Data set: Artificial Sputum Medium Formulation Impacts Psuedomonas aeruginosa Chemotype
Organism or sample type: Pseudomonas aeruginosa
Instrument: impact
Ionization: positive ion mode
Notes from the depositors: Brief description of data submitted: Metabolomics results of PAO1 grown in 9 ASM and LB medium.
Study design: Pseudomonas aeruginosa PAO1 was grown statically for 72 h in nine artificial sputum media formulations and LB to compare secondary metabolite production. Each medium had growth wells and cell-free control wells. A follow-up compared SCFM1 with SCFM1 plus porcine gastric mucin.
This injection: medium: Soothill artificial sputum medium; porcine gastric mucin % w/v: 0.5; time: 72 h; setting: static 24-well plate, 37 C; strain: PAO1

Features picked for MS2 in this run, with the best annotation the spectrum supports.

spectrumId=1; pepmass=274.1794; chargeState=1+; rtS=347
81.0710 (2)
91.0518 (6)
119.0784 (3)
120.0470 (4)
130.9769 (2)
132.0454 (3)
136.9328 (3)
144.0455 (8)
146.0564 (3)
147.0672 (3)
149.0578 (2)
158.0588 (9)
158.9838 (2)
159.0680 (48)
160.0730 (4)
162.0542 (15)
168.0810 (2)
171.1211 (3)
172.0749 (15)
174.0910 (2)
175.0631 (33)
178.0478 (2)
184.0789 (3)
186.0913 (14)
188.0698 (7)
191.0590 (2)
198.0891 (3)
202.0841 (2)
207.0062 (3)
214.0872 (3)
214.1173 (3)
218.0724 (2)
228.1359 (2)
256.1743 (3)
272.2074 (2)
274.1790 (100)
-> C17H24NO2+; most likely C17H23NO2 as [M+H]+. No structure assigned. Likely class: Quinolines and derivatives.
Ranked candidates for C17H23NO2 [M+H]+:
- 2-n-octyl-4-hydroxyquinoline N-oxide, CCCCCCCCc1cc(O)c2ccccc2[n+]1[O-] 48%
- 2-heptyl-1-methoxy-4(1H)-quinolinone, CCCCCCCc1cc(=O)c2ccccc2n1OC 5%
- something else 47%
Peak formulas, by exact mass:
- m/z 158.0588 C10H8NO+
- m/z 159.0680 C10H9NO+•
- m/z 162.0542 C9H8NO2+
- m/z 172.0749 C11H10NO+
- m/z 175.0631 C10H9NO2+•
- m/z 186.0913 C12H12NO+ (loss of C5H12O)
- m/z 188.0698 C11H10NO2+ (loss of C6H14)
- m/z 202.0841 C12H12NO2+ (loss of C5H12)
- m/z 228.1359 C15H18NO+ (loss of C2H6O)
- m/z 274.1790 C17H24NO2+ precursor

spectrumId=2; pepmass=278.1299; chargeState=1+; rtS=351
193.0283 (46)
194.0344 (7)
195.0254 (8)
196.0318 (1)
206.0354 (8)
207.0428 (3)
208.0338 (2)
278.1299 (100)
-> C16H21ClNO+; most likely C16H20ClNO as [M+H]+. No structure assigned. Likely class: Quinolines and derivatives.
Peak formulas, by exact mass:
- m/z 193.0283 C10H8ClNO+•
- m/z 206.0354 C11H9ClNO+ (loss of C5H12)
- m/z 278.1299 C16H21ClNO+ precursor

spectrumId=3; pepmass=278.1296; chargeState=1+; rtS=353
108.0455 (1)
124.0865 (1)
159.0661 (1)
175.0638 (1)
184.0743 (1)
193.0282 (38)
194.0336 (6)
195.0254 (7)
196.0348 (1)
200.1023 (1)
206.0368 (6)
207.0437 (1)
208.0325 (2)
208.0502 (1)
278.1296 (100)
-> C16H21ClNO+; most likely C16H20ClNO as [M+H]+. No structure assigned. Likely class: Quinolines and derivatives.
Peak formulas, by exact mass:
- m/z 193.0282 C10H8ClNO+•
- m/z 206.0368 C11H9ClNO+ (loss of C5H12)
- m/z 278.1296 C16H21ClNO+ precursor

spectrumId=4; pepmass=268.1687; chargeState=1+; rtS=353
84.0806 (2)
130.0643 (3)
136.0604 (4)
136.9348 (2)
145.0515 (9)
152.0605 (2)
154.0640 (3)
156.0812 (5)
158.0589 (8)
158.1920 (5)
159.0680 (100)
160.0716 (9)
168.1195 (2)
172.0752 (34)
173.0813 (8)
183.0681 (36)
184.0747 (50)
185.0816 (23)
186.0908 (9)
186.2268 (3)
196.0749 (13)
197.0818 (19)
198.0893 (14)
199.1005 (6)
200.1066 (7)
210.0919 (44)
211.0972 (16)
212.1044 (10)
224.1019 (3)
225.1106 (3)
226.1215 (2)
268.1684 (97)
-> Level 4: C18H21NO | [M+H]+.
Peak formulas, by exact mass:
- m/z 156.0812 C11H10N+
- m/z 158.0589 C10H8NO+
- m/z 159.0680 C10H9NO+•
- m/z 172.0752 C11H10NO+ (loss of C7H12)
- m/z 183.0681 C12H9NO+•
- m/z 184.0747 C12H10NO+ (loss of C6H12)
- m/z 185.0816 C12H11NO+•
- m/z 186.0908 C12H12NO+ (loss of C6H10)
- m/z 196.0749 C13H10NO+ (loss of C5H12)
- m/z 197.0818 C13H11NO+•
- m/z 198.0893 C13H12NO+ (loss of C5H10)
- m/z 200.1066 C13H14NO+ (loss of C5H8)
- m/z 210.0919 C14H12NO+ (loss of C4H10)
- m/z 268.1684 C18H22NO+ precursor

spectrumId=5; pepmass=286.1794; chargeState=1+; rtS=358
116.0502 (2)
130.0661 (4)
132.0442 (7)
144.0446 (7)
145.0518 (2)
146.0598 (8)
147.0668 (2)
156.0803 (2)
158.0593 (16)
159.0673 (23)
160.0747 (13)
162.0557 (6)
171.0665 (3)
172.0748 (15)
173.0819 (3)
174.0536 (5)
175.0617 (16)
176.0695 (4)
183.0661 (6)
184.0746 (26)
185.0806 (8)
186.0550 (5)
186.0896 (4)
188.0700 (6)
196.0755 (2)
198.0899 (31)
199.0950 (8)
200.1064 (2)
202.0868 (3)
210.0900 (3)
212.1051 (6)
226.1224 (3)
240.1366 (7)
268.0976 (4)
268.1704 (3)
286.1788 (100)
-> [M+H]+ of C18H23NO2; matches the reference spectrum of CCCCCC=CCc1c(C)c(O)c2ccccc2[n+]1[O-].
Peak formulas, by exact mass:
- m/z 116.0502 C8H6N+
- m/z 132.0442 C8H6NO+
- m/z 144.0446 C9H6NO+
- m/z 146.0598 C9H8NO+
- m/z 156.0803 C11H10N+
- m/z 158.0593 C10H8NO+
- m/z 159.0673 C10H9NO+•
- m/z 160.0747 C10H10NO+
- m/z 171.0665 C11H9NO+•
- m/z 172.0748 C11H10NO+
- m/z 174.0536 C10H8NO2+ (*c1c(C)c(O)c2ccccc2[n+]1[O-])
- m/z 175.0617 C10H9NO2+•
- m/z 176.0695 C10H10NO2+ (*c1c(C)c(O)c2ccccc2[n+]1[O-])
- m/z 183.0661 C12H9NO+•
- m/z 184.0746 C12H10NO+
- m/z 186.0550 C11H8NO2+
- m/z 186.0896 C12H12NO+
- m/z 188.0700 C11H10NO2+ (*Cc1c(C)c(O)c2ccccc2[n+]1[O-])
- m/z 198.0899 C13H12NO+ (loss of C5H12O)
- m/z 200.1064 C13H14NO+ (loss of C5H10O)
- m/z 202.0868 C12H12NO2+ (loss of C6H12)
- m/z 212.1051 C14H14NO+ (loss of C4H10O)
- m/z 226.1224 C15H16NO+ (loss of C3H8O)
- m/z 240.1366 C16H18NO+ (loss of C2H6O)
- m/z 268.1704 C18H22NO+ (loss of H2O)
- m/z 286.1788 C18H24NO2+ precursor

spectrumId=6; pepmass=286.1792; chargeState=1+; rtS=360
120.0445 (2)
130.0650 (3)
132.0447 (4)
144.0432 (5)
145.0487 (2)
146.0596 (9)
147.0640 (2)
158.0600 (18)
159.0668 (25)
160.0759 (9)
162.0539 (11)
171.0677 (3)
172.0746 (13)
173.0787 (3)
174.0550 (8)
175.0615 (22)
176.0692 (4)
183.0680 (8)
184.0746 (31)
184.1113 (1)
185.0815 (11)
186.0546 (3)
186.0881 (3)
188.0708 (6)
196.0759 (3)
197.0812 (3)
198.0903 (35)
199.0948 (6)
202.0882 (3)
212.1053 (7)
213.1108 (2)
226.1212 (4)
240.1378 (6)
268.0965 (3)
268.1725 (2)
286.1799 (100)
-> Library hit: CCCCCC=CCc1c(C)c(O)c2ccccc2[n+]1[O-]; C18H23NO2; [M+H]+.
Peak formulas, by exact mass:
- m/z 120.0445 C7H6NO+
- m/z 130.0650 C9H8N+
- m/z 132.0447 C8H6NO+
- m/z 144.0432 C9H6NO+
- m/z 146.0596 C9H8NO+
- m/z 158.0600 C10H8NO+
- m/z 159.0668 C10H9NO+•
- m/z 160.0759 C10H10NO+
- m/z 162.0539 C9H8NO2+
- m/z 172.0746 C11H10NO+
- m/z 174.0550 C10H8NO2+ (*c1c(C)c(O)c2ccccc2[n+]1[O-])
- m/z 175.0615 C10H9NO2+•
- m/z 176.0692 C10H10NO2+ (*c1c(C)c(O)c2ccccc2[n+]1[O-])
- m/z 183.0680 C12H9NO+•
- m/z 184.0746 C12H10NO+
- m/z 185.0815 C12H11NO+•
- m/z 186.0546 C11H8NO2+
- m/z 188.0708 C11H10NO2+ (*Cc1c(C)c(O)c2ccccc2[n+]1[O-])
- m/z 198.0903 C13H12NO+ (loss of C5H12O)
- m/z 212.1053 C14H14NO+ (loss of C4H10O)
- m/z 226.1212 C15H16NO+ (loss of C3H8O)
- m/z 240.1378 C16H18NO+ (loss of C2H6O)
- m/z 286.1799 C18H24NO2+ precursor

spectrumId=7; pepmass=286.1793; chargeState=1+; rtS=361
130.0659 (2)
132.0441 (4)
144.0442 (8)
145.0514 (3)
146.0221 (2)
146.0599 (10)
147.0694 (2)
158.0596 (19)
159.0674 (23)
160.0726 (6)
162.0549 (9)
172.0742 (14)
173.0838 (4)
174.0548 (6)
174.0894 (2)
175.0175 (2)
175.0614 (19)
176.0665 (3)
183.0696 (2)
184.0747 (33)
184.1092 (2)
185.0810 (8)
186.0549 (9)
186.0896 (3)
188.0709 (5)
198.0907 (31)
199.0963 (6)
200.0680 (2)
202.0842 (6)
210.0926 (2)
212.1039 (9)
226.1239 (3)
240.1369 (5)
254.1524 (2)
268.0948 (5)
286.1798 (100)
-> C18H23NO2, [M+H]+, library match (level 2). SMILES CCCCCC=CCc1c(C)c(O)c2ccccc2[n+]1[O-] Regioisomers cannot be ruled out by MS2.
Peak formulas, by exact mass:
- m/z 132.0441 C8H6NO+
- m/z 144.0442 C9H6NO+
- m/z 146.0599 C9H8NO+
- m/z 158.0596 C10H8NO+
- m/z 159.0674 C10H9NO+•
- m/z 162.0549 C9H8NO2+
- m/z 172.0742 C11H10NO+
- m/z 173.0838 C11H11NO+•
- m/z 174.0548 C10H8NO2+ (*c1c(C)c(O)c2ccccc2[n+]1[O-])
- m/z 174.0894 C11H12NO+
- m/z 175.0614 C10H9NO2+•
- m/z 184.0747 C12H10NO+
- m/z 186.0549 C11H8NO2+
- m/z 186.0896 C12H12NO+
- m/z 188.0709 C11H10NO2+ (*Cc1c(C)c(O)c2ccccc2[n+]1[O-])
- m/z 198.0907 C13H12NO+ (loss of C5H12O)
- m/z 202.0842 C12H12NO2+ (loss of C6H12)
- m/z 240.1369 C16H18NO+ (loss of C2H6O)
- m/z 254.1524 C17H20NO+ (loss of CH4O)
- m/z 286.1798 C18H24NO2+ precursor

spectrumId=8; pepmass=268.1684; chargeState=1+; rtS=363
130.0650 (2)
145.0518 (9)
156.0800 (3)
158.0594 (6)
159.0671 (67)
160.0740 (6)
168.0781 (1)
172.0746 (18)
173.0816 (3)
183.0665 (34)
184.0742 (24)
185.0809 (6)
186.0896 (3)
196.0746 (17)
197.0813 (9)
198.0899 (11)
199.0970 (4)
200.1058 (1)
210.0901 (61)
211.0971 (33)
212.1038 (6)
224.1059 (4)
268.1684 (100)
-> Ion C18H22NO+; neutral C18H21NO, RDBE 9; structure open.
Peak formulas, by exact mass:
- m/z 145.0518 C9H7NO+•
- m/z 158.0594 C10H8NO+
- m/z 159.0671 C10H9NO+•
- m/z 160.0740 C10H10NO+
- m/z 172.0746 C11H10NO+ (loss of C7H12)
- m/z 183.0665 C12H9NO+•
- m/z 184.0742 C12H10NO+ (loss of C6H12)
- m/z 186.0896 C12H12NO+ (loss of C6H10)
- m/z 196.0746 C13H10NO+ (loss of C5H12)
- m/z 197.0813 C13H11NO+•
- m/z 198.0899 C13H12NO+ (loss of C5H10)
- m/z 210.0901 C14H12NO+ (loss of C4H10)
- m/z 211.0971 C14H13NO+•
- m/z 224.1059 C15H14NO+ (loss of C3H8)
- m/z 268.1684 C18H22NO+ precursor

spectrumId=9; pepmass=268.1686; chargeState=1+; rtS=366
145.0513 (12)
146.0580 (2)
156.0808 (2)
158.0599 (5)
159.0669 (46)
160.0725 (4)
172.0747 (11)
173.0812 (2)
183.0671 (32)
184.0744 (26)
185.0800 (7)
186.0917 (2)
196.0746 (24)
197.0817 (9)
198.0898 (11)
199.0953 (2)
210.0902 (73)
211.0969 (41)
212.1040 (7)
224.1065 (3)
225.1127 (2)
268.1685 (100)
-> Best formula C18H21NO as [M+H]+; not identified further.
Peak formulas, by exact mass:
- m/z 145.0513 C9H7NO+•
- m/z 158.0599 C10H8NO+
- m/z 159.0669 C10H9NO+•
- m/z 172.0747 C11H10NO+ (loss of C7H12)
- m/z 183.0671 C12H9NO+•
- m/z 184.0744 C12H10NO+ (loss of C6H12)
- m/z 196.0746 C13H10NO+ (loss of C5H12)
- m/z 197.0817 C13H11NO+•
- m/z 198.0898 C13H12NO+ (loss of C5H10)
- m/z 210.0902 C14H12NO+ (loss of C4H10)
- m/z 211.0969 C14H13NO+•
- m/z 224.1065 C15H14NO+ (loss of C3H8)
- m/z 268.1685 C18H22NO+ precursor

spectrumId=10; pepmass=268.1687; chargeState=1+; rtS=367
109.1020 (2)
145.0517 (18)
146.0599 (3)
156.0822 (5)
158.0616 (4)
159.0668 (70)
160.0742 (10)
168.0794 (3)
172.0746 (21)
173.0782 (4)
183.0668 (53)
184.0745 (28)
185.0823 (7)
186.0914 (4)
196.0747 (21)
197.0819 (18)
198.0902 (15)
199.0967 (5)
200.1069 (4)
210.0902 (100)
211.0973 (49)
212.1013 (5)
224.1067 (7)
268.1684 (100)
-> C18H22NO+; most likely C18H21NO as [M+H]+. No structure assigned. Likely class: Quinolines and derivatives.
Ranked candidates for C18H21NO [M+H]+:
- CCCCCC=CC=Cc1cc(=O)c2ccccc2[nH]1 (in silico) 11%
- CCCCC=C1CC1c1[nH]c2ccccc2c(=O)c1C 5%
- something else 84%
Peak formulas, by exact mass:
- m/z 145.0517 C9H7NO+•
- m/z 159.0668 C10H9NO+•
- m/z 160.0742 C10H10NO+
- m/z 172.0746 C11H10NO+ (loss of C7H12)
- m/z 183.0668 C12H9NO+•
- m/z 184.0745 C12H10NO+ (loss of C6H12)
- m/z 186.0914 C12H12NO+ (loss of C6H10)
- m/z 196.0747 C13H10NO+ (loss of C5H12)
- m/z 197.0819 C13H11NO+•
- m/z 198.0902 C13H12NO+ (loss of C5H10)
- m/z 210.0902 C14H12NO+ (loss of C4H10)
- m/z 211.0973 C14H13NO+•
- m/z 224.1067 C15H14NO+ (loss of C3H8)
- m/z 268.1684 C18H22NO+ precursor

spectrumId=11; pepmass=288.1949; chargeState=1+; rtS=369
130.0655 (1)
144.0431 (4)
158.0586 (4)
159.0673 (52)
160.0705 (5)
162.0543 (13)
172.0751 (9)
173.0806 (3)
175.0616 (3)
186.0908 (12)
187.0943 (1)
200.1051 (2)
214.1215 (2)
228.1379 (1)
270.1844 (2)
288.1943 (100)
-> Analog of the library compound (CCCCCCCCCc1c(C)c(O)c2ccccc2[n+]1[O-]); mass difference -14.0157, -CH2. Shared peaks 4, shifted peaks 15. Ion C18H26NO2+, neutral C18H25NO2. Most simply one CH2 fewer (demethylated form or lower homolog), position undetermined. The formula is firmer than the structure.
Peak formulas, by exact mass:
- m/z 130.0655 C9H8N+
- m/z 144.0431 C9H6NO+
- m/z 158.0586 C10H8NO+
- m/z 159.0673 C10H9NO+•
- m/z 162.0543 C9H8NO2+
- m/z 172.0751 C11H10NO+
- m/z 186.0908 C12H12NO+
- m/z 200.1051 C13H14NO+ (loss of C5H12O)
- m/z 214.1215 C14H16NO+ (loss of C4H10O)
- m/z 228.1379 C15H18NO+ (loss of C3H8O)
- m/z 270.1844 C18H24NO+ (loss of H2O)
- m/z 288.1943 C18H26NO2+ precursor

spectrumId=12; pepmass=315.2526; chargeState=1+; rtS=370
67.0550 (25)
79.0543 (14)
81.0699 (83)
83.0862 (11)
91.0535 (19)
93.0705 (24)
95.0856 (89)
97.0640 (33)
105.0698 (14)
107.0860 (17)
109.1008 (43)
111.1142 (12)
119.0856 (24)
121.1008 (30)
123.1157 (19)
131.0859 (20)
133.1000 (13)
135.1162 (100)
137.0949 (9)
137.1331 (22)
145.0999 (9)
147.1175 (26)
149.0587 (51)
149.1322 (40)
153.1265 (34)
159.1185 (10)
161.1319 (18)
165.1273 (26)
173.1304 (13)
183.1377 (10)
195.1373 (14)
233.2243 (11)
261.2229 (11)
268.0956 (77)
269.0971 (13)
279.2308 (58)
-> C18H35O4+; most likely C18H34O4 as [M+H]+. No structure assigned.
Peak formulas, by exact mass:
- m/z 67.0550 C5H7+
- m/z 79.0543 C6H7+
- m/z 81.0699 C6H9+
- m/z 83.0862 C6H11+
- m/z 91.0535 C7H7+
- m/z 93.0705 C7H9+
- m/z 95.0856 C7H11+
- m/z 97.0640 C6H9O+
- m/z 105.0698 C8H9+
- m/z 107.0860 C8H11+
- m/z 109.1008 C8H13+
- m/z 119.0856 C9H11+
- m/z 121.1008 C9H13+
- m/z 123.1157 C9H15+
- m/z 131.0859 C10H11+
- m/z 133.1000 C10H13+
- m/z 135.1162 C10H15+
- m/z 137.0949 C9H13O+
- m/z 137.1331 C10H17+
- m/z 145.0999 C11H13+
- m/z 147.1175 C11H15+
- m/z 149.1322 C11H17+
- m/z 153.1265 C10H17O+
- m/z 161.1319 C12H17+
- m/z 165.1273 C11H17O+
- m/z 183.1377 C11H19O2+
- m/z 233.2243 C17H29+ (loss of CH6O4)
- m/z 279.2308 C18H31O2+ (loss of 2 H2O)

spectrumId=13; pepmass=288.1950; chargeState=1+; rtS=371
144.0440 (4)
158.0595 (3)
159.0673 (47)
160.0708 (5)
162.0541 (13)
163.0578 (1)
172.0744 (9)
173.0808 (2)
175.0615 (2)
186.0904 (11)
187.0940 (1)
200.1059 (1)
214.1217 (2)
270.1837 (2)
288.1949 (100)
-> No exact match. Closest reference: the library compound, CCCCCCCCCc1c(C)c(O)c2ccccc2[n+]1[O-] ([M+H]+ 302.2115), shifted by -14.0157 (-CH2). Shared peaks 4, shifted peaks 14. Formula C18H25NO2, [M+H]+. Suggests one CH2 fewer (demethylated form or lower homolog). The link is tentative.
Peak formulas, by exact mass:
- m/z 144.0440 C9H6NO+
- m/z 158.0595 C10H8NO+
- m/z 159.0673 C10H9NO+•
- m/z 162.0541 C9H8NO2+
- m/z 172.0744 C11H10NO+
- m/z 186.0904 C12H12NO+
- m/z 200.1059 C13H14NO+ (loss of C5H12O)
- m/z 214.1217 C14H16NO+ (loss of C4H10O)
- m/z 270.1837 C18H24NO+ (loss of H2O)
- m/z 288.1949 C18H26NO2+ precursor

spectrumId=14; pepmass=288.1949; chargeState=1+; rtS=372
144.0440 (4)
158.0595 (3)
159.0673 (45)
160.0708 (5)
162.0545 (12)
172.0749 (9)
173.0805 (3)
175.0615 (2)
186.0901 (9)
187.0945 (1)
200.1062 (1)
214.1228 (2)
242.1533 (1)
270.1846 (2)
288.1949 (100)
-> The ion is C18H26NO2+. Likely class: Quinolines and derivatives.
Peak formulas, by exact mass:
- m/z 144.0440 C9H6NO+
- m/z 158.0595 C10H8NO+
- m/z 159.0673 C10H9NO+•
- m/z 162.0545 C9H8NO2+
- m/z 172.0749 C11H10NO+
- m/z 186.0901 C12H12NO+
- m/z 270.1846 C18H24NO+ (loss of H2O)
- m/z 288.1949 C18H26NO2+ precursor

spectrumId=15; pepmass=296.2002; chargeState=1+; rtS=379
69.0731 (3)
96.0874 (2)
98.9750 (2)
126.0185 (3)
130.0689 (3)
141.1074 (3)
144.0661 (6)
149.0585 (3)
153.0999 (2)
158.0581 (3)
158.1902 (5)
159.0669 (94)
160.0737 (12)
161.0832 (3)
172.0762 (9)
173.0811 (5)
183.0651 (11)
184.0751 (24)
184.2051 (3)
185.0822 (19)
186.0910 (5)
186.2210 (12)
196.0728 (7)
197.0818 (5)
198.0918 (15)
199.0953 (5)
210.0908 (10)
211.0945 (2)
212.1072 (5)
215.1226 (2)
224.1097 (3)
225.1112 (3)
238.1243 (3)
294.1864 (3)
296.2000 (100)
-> The ion is C20H26NO+. Likely class: Quinolines and derivatives.
Peak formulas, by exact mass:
- m/z 159.0669 C10H9NO+•
- m/z 172.0762 C11H10NO+
- m/z 184.0751 C12H10NO+
- m/z 185.0822 C12H11NO+•
- m/z 186.0910 C12H12NO+
- m/z 198.0918 C13H12NO+ (loss of C7H14)
- m/z 210.0908 C14H12NO+ (loss of C6H14)
- m/z 212.1072 C14H14NO+ (loss of C6H12)
- m/z 296.2000 C20H26NO+ precursor

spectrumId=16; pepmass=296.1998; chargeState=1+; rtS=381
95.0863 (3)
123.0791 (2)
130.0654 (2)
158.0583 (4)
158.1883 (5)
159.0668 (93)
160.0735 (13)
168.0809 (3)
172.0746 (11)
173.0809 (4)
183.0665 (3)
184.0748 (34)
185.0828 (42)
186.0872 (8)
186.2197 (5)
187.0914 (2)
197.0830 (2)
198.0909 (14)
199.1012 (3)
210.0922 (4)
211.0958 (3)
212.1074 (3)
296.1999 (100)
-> The ion is best explained as C20H26NO+.
Peak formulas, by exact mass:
- m/z 158.0583 C10H8NO+
- m/z 159.0668 C10H9NO+•
- m/z 172.0746 C11H10NO+
- m/z 184.0748 C12H10NO+
- m/z 185.0828 C12H11NO+•
- m/z 198.0909 C13H12NO+ (loss of C7H14)
- m/z 210.0922 C14H12NO+ (loss of C6H14)
- m/z 296.1999 C20H26NO+ precursor

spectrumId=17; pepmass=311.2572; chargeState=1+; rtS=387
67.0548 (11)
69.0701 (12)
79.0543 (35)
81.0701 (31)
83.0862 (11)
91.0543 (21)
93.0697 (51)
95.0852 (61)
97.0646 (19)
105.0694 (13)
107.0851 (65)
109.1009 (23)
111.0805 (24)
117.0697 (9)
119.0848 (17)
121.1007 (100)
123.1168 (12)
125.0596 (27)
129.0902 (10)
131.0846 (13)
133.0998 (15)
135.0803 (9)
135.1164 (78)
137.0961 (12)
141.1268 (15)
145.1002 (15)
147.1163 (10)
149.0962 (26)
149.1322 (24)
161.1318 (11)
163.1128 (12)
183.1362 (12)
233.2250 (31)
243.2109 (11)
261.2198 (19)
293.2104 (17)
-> The ion is C19H35O3+.
Peak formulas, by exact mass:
- m/z 67.0548 C5H7+
- m/z 69.0701 C5H9+
- m/z 79.0543 C6H7+
- m/z 81.0701 C6H9+
- m/z 83.0862 C6H11+
- m/z 91.0543 C7H7+
- m/z 93.0697 C7H9+
- m/z 95.0852 C7H11+
- m/z 97.0646 C6H9O+
- m/z 105.0694 C8H9+
- m/z 107.0851 C8H11+
- m/z 109.1009 C8H13+
- m/z 111.0805 C7H11O+
- m/z 117.0697 C9H9+
- m/z 119.0848 C9H11+
- m/z 121.1007 C9H13+
- m/z 123.1168 C9H15+
- m/z 125.0596 C7H9O2+
- m/z 129.0902 C7H13O2+
- m/z 131.0846 C10H11+
- m/z 133.0998 C10H13+
- m/z 135.0803 C9H11O+
- m/z 135.1164 C10H15+
- m/z 137.0961 C9H13O+
- m/z 141.1268 C9H17O+
- m/z 145.1002 C11H13+
- m/z 147.1163 C11H15+
- m/z 149.0962 C10H13O+
- m/z 149.1322 C11H17+
- m/z 161.1318 C12H17+
- m/z 183.1362 C11H19O2+
- m/z 233.2250 C17H29+ (loss of C2H6O3)
- m/z 243.2109 C18H27+ (loss of CH8O3)
- m/z 261.2198 C18H29O+ (loss of CH6O2)

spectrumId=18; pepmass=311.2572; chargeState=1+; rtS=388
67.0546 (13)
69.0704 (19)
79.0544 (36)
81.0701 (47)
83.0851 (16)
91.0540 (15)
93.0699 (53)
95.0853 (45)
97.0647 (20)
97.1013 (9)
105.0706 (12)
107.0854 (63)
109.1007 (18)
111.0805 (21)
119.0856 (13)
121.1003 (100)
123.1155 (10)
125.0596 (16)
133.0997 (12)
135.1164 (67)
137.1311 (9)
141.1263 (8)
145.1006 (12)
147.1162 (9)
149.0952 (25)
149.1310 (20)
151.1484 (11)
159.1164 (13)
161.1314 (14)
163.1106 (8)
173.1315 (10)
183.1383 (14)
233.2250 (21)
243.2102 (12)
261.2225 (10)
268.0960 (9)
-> The ion is C19H35O3+.
Peak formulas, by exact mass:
- m/z 67.0546 C5H7+
- m/z 69.0704 C5H9+
- m/z 79.0544 C6H7+
- m/z 81.0701 C6H9+
- m/z 83.0851 C6H11+
- m/z 91.0540 C7H7+
- m/z 93.0699 C7H9+
- m/z 95.0853 C7H11+
- m/z 97.0647 C6H9O+
- m/z 97.1013 C7H13+
- m/z 105.0706 C8H9+
- m/z 107.0854 C8H11+
- m/z 109.1007 C8H13+
- m/z 111.0805 C7H11O+
- m/z 119.0856 C9H11+
- m/z 121.1003 C9H13+
- m/z 123.1155 C9H15+
- m/z 125.0596 C7H9O2+
- m/z 133.0997 C10H13+
- m/z 135.1164 C10H15+
- m/z 137.1311 C10H17+
- m/z 141.1263 C9H17O+
- m/z 145.1006 C11H13+
- m/z 147.1162 C11H15+
- m/z 149.0952 C10H13O+
- m/z 149.1310 C11H17+
- m/z 151.1484 C11H19+
- m/z 159.1164 C12H15+
- m/z 161.1314 C12H17+
- m/z 163.1106 C11H15O+
- m/z 183.1383 C11H19O2+
- m/z 233.2250 C17H29+ (loss of C2H6O3)
- m/z 243.2102 C18H27+ (loss of CH8O3)
